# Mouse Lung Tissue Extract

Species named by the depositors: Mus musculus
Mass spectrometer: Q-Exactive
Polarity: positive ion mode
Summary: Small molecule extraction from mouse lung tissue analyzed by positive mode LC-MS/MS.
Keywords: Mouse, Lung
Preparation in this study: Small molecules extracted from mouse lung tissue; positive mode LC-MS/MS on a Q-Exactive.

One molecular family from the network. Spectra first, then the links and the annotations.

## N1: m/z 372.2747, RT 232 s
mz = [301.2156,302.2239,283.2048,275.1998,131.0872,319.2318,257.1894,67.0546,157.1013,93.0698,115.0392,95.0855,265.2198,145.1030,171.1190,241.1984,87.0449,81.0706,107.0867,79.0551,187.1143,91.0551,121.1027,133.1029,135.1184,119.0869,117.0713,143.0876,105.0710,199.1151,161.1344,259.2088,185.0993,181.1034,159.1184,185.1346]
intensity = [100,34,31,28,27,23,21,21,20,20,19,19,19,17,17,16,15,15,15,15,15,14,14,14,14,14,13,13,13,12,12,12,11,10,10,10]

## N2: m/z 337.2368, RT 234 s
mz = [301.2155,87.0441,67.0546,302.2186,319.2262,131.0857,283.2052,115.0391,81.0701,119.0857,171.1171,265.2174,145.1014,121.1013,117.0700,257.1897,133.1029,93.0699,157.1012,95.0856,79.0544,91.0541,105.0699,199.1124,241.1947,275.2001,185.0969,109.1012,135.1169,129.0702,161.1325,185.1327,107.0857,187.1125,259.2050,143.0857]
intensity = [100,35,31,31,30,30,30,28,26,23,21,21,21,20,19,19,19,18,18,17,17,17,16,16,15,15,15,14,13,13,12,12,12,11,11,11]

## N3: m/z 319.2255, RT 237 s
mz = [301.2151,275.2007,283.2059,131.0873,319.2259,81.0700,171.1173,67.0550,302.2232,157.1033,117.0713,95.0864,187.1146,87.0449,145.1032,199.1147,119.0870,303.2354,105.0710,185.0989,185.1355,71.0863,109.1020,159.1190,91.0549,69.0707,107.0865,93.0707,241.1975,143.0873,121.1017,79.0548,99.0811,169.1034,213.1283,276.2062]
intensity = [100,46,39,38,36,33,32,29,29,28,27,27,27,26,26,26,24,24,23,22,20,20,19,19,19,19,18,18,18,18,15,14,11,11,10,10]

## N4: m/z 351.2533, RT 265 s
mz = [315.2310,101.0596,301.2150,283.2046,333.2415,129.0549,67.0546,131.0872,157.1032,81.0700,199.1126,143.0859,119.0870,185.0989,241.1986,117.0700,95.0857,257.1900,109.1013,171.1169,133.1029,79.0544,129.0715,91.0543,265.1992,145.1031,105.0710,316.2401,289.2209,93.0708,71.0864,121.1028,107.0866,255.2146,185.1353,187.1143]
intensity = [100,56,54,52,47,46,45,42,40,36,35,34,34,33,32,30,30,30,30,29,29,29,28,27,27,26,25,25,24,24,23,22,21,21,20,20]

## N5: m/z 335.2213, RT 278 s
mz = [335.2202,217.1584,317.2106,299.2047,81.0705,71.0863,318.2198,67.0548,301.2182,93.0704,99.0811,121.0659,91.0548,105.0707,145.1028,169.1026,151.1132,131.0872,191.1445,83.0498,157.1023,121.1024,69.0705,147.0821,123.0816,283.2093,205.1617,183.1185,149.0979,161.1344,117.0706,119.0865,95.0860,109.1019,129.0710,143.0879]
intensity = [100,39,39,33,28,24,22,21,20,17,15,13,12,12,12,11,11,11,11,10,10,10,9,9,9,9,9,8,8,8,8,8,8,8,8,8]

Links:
N2 to N1: +35.0378, +H5NO
N3 to N1: +53.0492, +H7NO2
N2 to N4: +14.0164, +CH2
N3 to N5: +15.9958, +O

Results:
N1: Formula C20H34O5, ion [M+NH4]+. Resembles dinoprost (CCCCCC(O)C=CC1C(O)CC(O)C1CC=CCCCC(=O)O) but not peak for peak; possibly an isomer. Class: Fatty Acyls.
N2: The ion is C20H33O4+.
N3: Main product ions: 301.2151 C20H29O2+, 275.2007 C18H27O2+. Ion C20H31O3+, likely [M+H]+ of C20H30O3; structure open.
N4: The ion is C21H35O4+.
N5: The ion is C20H31O4+.
